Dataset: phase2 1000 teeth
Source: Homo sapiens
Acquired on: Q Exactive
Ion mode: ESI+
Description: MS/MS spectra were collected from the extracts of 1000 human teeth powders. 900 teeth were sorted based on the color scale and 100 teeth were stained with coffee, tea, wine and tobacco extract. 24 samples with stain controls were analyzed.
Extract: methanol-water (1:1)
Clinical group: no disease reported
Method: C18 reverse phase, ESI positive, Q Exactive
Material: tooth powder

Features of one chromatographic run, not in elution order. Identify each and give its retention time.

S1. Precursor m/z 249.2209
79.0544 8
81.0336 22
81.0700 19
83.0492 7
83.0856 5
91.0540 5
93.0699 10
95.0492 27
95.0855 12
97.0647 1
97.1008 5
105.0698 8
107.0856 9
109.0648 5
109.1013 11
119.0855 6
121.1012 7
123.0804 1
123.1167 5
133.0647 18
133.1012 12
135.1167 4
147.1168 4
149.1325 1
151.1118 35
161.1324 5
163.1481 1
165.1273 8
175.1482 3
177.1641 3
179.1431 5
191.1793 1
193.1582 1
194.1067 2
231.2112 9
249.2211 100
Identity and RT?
The ion is C17H29O+. It comes off at 5.39 min.
Peak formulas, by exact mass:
  79.0544 C6H7+
  81.0336 C5H5O+
  81.0700 C6H9+
  83.0492 C5H7O+
  83.0856 C6H11+
  91.0540 C7H7+
  93.0699 C7H9+
  95.0492 C6H7O+
  95.0855 C7H11+
  97.1008 C7H13+
  105.0698 C8H9+
  107.0856 C8H11+
  109.0648 C7H9O+
  109.1013 C8H13+
  119.0855 C9H11+
  121.1012 C9H13+
  123.0804 C8H11O+
  123.1167 C9H15+
  133.1012 C10H13+
  135.1167 C10H15+
  147.1168 C11H15+
  151.1118 C10H15O+ (C7H14 lost)
  161.1324 C12H17+ (C5H12O lost)
  165.1273 C11H17O+ (C6H12 lost)
  175.1482 C13H19+ (C4H10O lost)
  177.1641 C13H21+ (C4H8O lost)
  179.1431 C12H19O+ (C5H10 lost)
  191.1793 C14H23+ (C3H6O lost)
  231.2112 C17H27+ (H2O lost)
  249.2211 C17H29O+ precursor

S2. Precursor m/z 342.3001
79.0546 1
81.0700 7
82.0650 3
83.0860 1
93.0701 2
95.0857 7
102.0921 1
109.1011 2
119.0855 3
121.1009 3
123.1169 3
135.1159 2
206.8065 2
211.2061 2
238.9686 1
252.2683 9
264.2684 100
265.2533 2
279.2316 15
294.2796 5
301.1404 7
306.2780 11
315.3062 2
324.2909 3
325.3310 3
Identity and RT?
[M+H]+ of C20H39NO3. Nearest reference: Cer 18:1;O2/2:0; the fit is partial. (ceramide). It comes off at 5.53 min.
Peak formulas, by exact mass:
  121.1009 C9H13+
  252.2683 C17H34N+ (C3H6O3 lost)
  264.2684 C18H34N+ (C2H6O3 lost)
  294.2796 C19H36NO+ (CH4O2 lost)
  306.2780 C20H36NO+ (2 H2O lost)
  324.2909 C20H38NO2+ (H2O lost)

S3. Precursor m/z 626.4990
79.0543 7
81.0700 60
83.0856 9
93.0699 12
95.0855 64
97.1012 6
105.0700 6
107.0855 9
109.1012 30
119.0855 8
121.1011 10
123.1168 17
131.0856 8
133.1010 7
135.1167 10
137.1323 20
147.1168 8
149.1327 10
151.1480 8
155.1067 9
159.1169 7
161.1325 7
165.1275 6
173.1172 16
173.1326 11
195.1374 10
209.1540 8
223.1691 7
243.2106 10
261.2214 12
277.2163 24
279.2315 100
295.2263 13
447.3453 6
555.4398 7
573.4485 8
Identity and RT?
Ion C36H68NO7+, likely [M+NH4]+ of C36H64O7; structure open. Class: Fatty Acyls. It comes off at 6.37 min.
Peak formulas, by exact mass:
  79.0543 C6H7+
  81.0700 C6H9+
  83.0856 C6H11+
  93.0699 C7H9+
  95.0855 C7H11+
  97.1012 C7H13+
  105.0700 C8H9+
  107.0855 C8H11+
  109.1012 C8H13+
  119.0855 C9H11+
  121.1011 C9H13+
  123.1168 C9H15+
  131.0856 C10H11+
  133.1010 C10H13+
  135.1167 C10H15+
  137.1323 C10H17+
  147.1168 C11H15+
  149.1327 C11H17+
  151.1480 C11H19+
  155.1067 C9H15O2+
  159.1169 C12H15+
  161.1325 C12H17+
  165.1275 C11H17O+
  173.1172 C9H17O3+
  173.1326 C13H17+
  195.1374 C12H19O2+
  209.1540 C13H21O2+
  223.1691 C14H23O2+
  243.2106 C18H27+
  261.2214 C18H29O+
  277.2163 C18H29O2+
  279.2315 C18H31O2+
  295.2263 C18H31O3+
  555.4398 C36H59O4+ (H9NO3 lost)

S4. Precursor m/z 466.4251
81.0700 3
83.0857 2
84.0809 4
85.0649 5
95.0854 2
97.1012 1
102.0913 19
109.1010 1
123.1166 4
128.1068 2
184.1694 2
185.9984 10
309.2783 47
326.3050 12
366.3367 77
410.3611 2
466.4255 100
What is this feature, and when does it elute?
Ion C29H56NO3+, likely [M+H]+ of C29H55NO3; structure open. Class: Fatty Acyls. It comes off at 5.86 min.
Chance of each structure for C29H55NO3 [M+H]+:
  CCCCCCCCC=CCCCCCCCC(=O)OCCN1C(C)(C)CC(O)CC1(C)C (in silico) (17%)
  none of these (83%)
Peak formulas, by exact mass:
  81.0700 C6H9+
  84.0809 C5H10N+
  85.0649 C5H9O+
  102.0913 C5H12NO+
  123.1166 C9H15+
  309.2783 C20H37O2+
  326.3050 C20H40NO2+
  366.3367 C23H44NO2+
  466.4255 C29H56NO3+ precursor

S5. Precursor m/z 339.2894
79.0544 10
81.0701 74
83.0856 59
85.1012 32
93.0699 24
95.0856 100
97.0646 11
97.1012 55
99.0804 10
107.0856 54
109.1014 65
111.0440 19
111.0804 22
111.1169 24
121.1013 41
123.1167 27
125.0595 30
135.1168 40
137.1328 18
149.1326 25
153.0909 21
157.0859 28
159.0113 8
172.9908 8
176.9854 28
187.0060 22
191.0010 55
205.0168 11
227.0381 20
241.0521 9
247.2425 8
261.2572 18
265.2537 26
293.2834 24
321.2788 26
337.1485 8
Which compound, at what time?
The ion is C21H39O3+. Class: Glycerolipids. It comes off at 6.42 min.
Peak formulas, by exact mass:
  79.0544 C6H7+
  81.0701 C6H9+
  83.0856 C6H11+
  85.1012 C6H13+
  93.0699 C7H9+
  95.0856 C7H11+
  97.0646 C6H9O+
  97.1012 C7H13+
  99.0804 C6H11O+
  107.0856 C8H11+
  109.1014 C8H13+
  111.0440 C6H7O2+
  111.0804 C7H11O+
  111.1169 C8H15+
  121.1013 C9H13+
  123.1167 C9H15+
  125.0595 C7H9O2+
  135.1168 C10H15+
  137.1328 C10H17+
  149.1326 C11H17+
  153.0909 C9H13O2+
  157.0859 C8H13O3+
  247.2425 C18H31+ (C3H8O3 lost)
  261.2572 C19H33+ (C2H6O3 lost)
  265.2537 C18H33O+ (C3H6O2 lost)
  293.2834 C20H37O+ (CH2O2 lost)
  321.2788 C21H37O2+ (H2O lost)

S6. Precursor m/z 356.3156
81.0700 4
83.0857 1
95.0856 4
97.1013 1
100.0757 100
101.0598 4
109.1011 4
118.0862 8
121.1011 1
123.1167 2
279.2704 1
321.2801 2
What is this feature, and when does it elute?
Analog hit: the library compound | CCCCCCCCCCCCC(=O)NC(C(=O)O)C(C)C | [M+H]+ | delta +42.0470 | +C3H6. Likely C21H41NO3, observed as [M+H]+. Reads as C3H6 more (longer chain). It comes off at 6.06 min.
Peak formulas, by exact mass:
  81.0700 C6H9+
  95.0856 C7H11+
  97.1013 C7H13+
  100.0757 C5H10NO+
  101.0598 C5H9O2+
  109.1011 C8H13+
  118.0862 C5H12NO2+
  123.1167 C9H15+

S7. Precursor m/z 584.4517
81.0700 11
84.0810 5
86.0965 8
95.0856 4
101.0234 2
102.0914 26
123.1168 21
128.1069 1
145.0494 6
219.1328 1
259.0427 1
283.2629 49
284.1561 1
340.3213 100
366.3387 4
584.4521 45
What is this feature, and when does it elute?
Ion C33H62NO7+, likely [M+H]+ of C33H61NO7; structure open. Class: Fatty Acyls. It comes off at 5.85 min.
Chance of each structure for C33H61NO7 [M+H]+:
  CCCCCCCCCCCCCCCC(=O)OCCN1C(C)(C)CC(OC(=O)CCC(=O)OCCO)CC1(C)C (in silico) (19%)
  none of these (81%)
Peak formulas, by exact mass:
  81.0700 C6H9+
  84.0810 C5H10N+
  86.0965 C5H12N+
  102.0914 C5H12NO+
  123.1168 C9H15+
  145.0494 C6H9O4+
  283.2629 C18H35O2+
  340.3213 C21H42NO2+
  584.4521 C33H62NO7+ precursor

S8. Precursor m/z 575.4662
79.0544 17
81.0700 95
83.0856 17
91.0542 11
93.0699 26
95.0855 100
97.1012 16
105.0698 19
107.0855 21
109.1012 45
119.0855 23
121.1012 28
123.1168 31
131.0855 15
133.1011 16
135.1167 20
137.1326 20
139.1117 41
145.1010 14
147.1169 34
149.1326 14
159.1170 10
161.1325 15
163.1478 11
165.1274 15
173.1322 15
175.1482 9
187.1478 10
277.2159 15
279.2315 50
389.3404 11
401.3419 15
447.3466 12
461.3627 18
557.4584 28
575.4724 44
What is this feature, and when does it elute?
Best ion formula, uncertain: C36H63O5+. It comes off at 6.51 min.
Peak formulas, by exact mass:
  79.0544 C6H7+
  81.0700 C6H9+
  83.0856 C6H11+
  91.0542 C7H7+
  93.0699 C7H9+
  95.0855 C7H11+
  97.1012 C7H13+
  105.0698 C8H9+
  107.0855 C8H11+
  109.1012 C8H13+
  119.0855 C9H11+
  121.1012 C9H13+
  123.1168 C9H15+
  131.0855 C10H11+
  133.1011 C10H13+
  135.1167 C10H15+
  137.1326 C10H17+
  139.1117 C9H15O+
  145.1010 C11H13+
  147.1169 C11H15+
  149.1326 C11H17+
  159.1170 C12H15+
  161.1325 C12H17+
  163.1478 C12H19+
  165.1274 C11H17O+
  173.1322 C13H17+
  175.1482 C13H19+
  187.1478 C14H19+
  277.2159 C18H29O2+
  279.2315 C18H31O2+
  389.3404 C26H45O2+
  401.3419 C27H45O2+
  447.3466 C28H47O4+
  461.3627 C29H49O4+
  557.4584 C36H61O4+ (H2O lost)
  575.4724 C36H63O5+ precursor

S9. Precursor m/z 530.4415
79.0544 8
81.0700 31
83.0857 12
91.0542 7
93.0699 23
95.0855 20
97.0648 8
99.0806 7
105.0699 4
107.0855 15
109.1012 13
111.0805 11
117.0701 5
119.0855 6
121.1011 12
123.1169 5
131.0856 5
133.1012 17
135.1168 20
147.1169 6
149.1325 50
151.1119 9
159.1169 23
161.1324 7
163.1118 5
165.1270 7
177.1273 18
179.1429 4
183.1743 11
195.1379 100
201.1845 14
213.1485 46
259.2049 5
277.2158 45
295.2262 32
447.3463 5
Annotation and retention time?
Ion C30H60NO6+, likely [M+NH4]+ of C30H56O6; structure open. It comes off at 6.67 min.
Peak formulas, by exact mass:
  79.0544 C6H7+
  81.0700 C6H9+
  83.0857 C6H11+
  91.0542 C7H7+
  93.0699 C7H9+
  95.0855 C7H11+
  97.0648 C6H9O+
  99.0806 C6H11O+
  105.0699 C8H9+
  107.0855 C8H11+
  109.1012 C8H13+
  111.0805 C7H11O+
  117.0701 C9H9+
  119.0855 C9H11+
  121.1011 C9H13+
  123.1169 C9H15+
  131.0856 C10H11+
  133.1012 C10H13+
  135.1168 C10H15+
  147.1169 C11H15+
  149.1325 C11H17+
  151.1119 C10H15O+
  159.1169 C12H15+
  161.1324 C12H17+
  163.1118 C11H15O+
  165.1270 C11H17O+
  177.1273 C12H17O+
  179.1429 C12H19O+
  183.1743 C12H23O+
  195.1379 C12H19O2+
  201.1845 C12H25O2+
  213.1485 C12H21O3+
  259.2049 C18H27O+
  277.2158 C18H29O2+

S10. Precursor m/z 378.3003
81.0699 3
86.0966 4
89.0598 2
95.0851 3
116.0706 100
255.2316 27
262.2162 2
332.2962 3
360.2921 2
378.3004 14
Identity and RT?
The ion is C23H40NO3+. Class: Carboxylic acids and derivatives. It comes off at 6.13 min.
Peak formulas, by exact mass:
  116.0706 C5H10NO2+
  255.2316 C16H31O2+
  378.3004 C23H40NO3+ precursor

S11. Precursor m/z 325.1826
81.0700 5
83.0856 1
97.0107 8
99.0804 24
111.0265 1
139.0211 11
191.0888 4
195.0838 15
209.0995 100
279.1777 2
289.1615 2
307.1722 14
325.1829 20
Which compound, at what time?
The ion is C18H29O3S+. It comes off at 5.35 min.
Peak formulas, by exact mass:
  81.0700 C6H9+
  97.0107 C5H5S+
  99.0804 C6H11O+
  139.0211 C7H7OS+
  195.0838 C11H15OS+
  209.0995 C12H17OS+
  307.1722 C18H27O2S+ (H2O lost)
  325.1829 C18H29O3S+ precursor

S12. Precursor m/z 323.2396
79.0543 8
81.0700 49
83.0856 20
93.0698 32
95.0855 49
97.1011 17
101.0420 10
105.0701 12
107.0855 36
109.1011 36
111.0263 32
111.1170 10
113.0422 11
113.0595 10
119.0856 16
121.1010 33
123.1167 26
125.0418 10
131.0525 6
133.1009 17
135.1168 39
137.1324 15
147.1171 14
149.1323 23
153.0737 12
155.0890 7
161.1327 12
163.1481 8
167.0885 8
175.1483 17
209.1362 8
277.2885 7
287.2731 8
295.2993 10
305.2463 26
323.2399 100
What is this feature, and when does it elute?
Best formula C20H34OS as [M+H]+; not identified further. It comes off at 5.88 min.
Peak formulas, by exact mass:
  79.0543 C6H7+
  81.0700 C6H9+
  83.0856 C6H11+
  93.0698 C7H9+
  95.0855 C7H11+
  97.1011 C7H13+
  101.0420 C5H9S+
  105.0701 C8H9+
  107.0855 C8H11+
  109.1011 C8H13+
  111.0263 C6H7S+
  111.1170 C8H15+
  113.0422 C6H9S+
  119.0856 C9H11+
  121.1010 C9H13+
  123.1167 C9H15+
  125.0418 C7H9S+
  131.0525 C6H11OS+
  133.1009 C10H13+
  135.1168 C10H15+
  137.1324 C10H17+
  147.1171 C11H15+
  149.1323 C11H17+
  153.0737 C9H13S+
  155.0890 C9H15S+
  161.1327 C12H17+
  163.1481 C12H19+
  167.0885 C10H15S+
  175.1483 C13H19+
  209.1362 C13H21S+
  323.2399 C20H35OS+ precursor

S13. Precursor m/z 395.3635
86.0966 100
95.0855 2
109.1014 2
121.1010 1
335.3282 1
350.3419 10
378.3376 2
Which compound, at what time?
The ion is C24H47N2O2+. Class: Carboxylic acids and derivatives. It comes off at 6.53 min.
Peak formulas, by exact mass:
  86.0966 C5H12N+
  350.3419 C23H44NO+ (CH3NO lost)

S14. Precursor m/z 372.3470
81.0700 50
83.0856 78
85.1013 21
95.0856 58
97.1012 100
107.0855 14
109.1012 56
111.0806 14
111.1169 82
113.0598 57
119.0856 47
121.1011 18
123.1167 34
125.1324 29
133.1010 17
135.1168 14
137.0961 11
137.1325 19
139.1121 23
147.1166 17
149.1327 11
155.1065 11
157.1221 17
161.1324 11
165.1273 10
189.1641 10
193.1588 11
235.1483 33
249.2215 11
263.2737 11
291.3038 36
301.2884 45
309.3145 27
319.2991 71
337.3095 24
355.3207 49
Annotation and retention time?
The ion is C22H46NO3+. It comes off at 6.75 min.
Peak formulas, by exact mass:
  81.0700 C6H9+
  83.0856 C6H11+
  85.1013 C6H13+
  95.0856 C7H11+
  97.1012 C7H13+
  107.0855 C8H11+
  109.1012 C8H13+
  111.0806 C7H11O+
  111.1169 C8H15+
  113.0598 C6H9O2+
  119.0856 C9H11+
  121.1011 C9H13+
  123.1167 C9H15+
  125.1324 C9H17+
  133.1010 C10H13+
  135.1168 C10H15+
  137.0961 C9H13O+
  137.1325 C10H17+
  139.1121 C9H15O+
  147.1166 C11H15+
  149.1327 C11H17+
  155.1065 C9H15O2+
  157.1221 C9H17O2+
  161.1324 C12H17+
  165.1273 C11H17O+
  189.1641 C14H21+
  193.1588 C13H21O+
  263.2737 C19H35+
  291.3038 C21H39+ (CH7NO3 lost)
  301.2884 C22H37+ (H9NO3 lost)
  309.3145 C21H41O+ (CH5NO2 lost)
  319.2991 C22H39O+ (2 H2O + NH3 lost)
  337.3095 C22H41O2+ (H2O + NH3 lost)
  355.3207 C22H43O3+ (NH3 lost)

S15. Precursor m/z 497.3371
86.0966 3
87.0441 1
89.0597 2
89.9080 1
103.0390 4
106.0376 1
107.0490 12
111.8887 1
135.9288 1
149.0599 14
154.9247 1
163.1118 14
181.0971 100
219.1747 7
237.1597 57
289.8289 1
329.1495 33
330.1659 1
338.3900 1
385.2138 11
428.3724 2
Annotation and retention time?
Level 3: related to the [M+H]+ ion of Antioxidant 1024, CC(C)(C)c1cc(CCC(=O)NNC(=O)CCc2cc(C(C)(C)C)c(O)c(C(C)(C)C)c2)cc(C(C)(C)C)c1O, with -C4H8 (-56.0626 Da). Formula C30H44N2O4, [M+H]+. Treat the relationship as a lead only. It comes off at 5.96 min.
Peak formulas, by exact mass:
  107.0490 C7H7O+
  149.0599 C9H9O2+
  163.1118 C11H15O+
  181.0971 C9H13N2O2+
  219.1747 C15H23O+
  237.1597 C13H21N2O2+
  329.1495 C18H21N2O4+
  385.2138 C22H29N2O4+

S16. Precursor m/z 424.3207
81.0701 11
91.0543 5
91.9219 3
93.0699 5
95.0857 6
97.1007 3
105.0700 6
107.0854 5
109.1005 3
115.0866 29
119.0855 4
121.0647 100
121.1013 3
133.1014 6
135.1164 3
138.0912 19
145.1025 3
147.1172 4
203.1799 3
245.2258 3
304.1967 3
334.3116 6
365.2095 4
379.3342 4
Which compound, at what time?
The ion is C28H42NO2+. Class: Phenols. It comes off at 6.18 min.
Peak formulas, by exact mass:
  81.0701 C6H9+
  91.0543 C7H7+
  93.0699 C7H9+
  95.0857 C7H11+
  105.0700 C8H9+
  107.0854 C8H11+
  121.0647 C8H9O+
  133.1014 C10H13+
  138.0912 C8H12NO+

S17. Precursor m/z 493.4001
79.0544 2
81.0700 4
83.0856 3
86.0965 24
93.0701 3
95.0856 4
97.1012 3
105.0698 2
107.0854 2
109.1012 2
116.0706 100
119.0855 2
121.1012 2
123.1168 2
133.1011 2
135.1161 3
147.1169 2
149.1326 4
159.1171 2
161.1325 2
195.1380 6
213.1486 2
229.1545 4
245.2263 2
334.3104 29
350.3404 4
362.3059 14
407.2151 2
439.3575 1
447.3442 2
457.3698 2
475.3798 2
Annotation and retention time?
Ion C29H53N2O4+, likely [M+H]+ of C29H52N2O4; structure open. Class: Carboxylic acids and derivatives. It comes off at 6.67 min.
Peak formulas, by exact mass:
  81.0700 C6H9+
  86.0965 C5H12N+
  95.0856 C7H11+
  116.0706 C5H10NO2+
  149.1326 C11H17+
  195.1380 C12H19O2+
  334.3104 C22H40NO+
  362.3059 C23H40NO2+
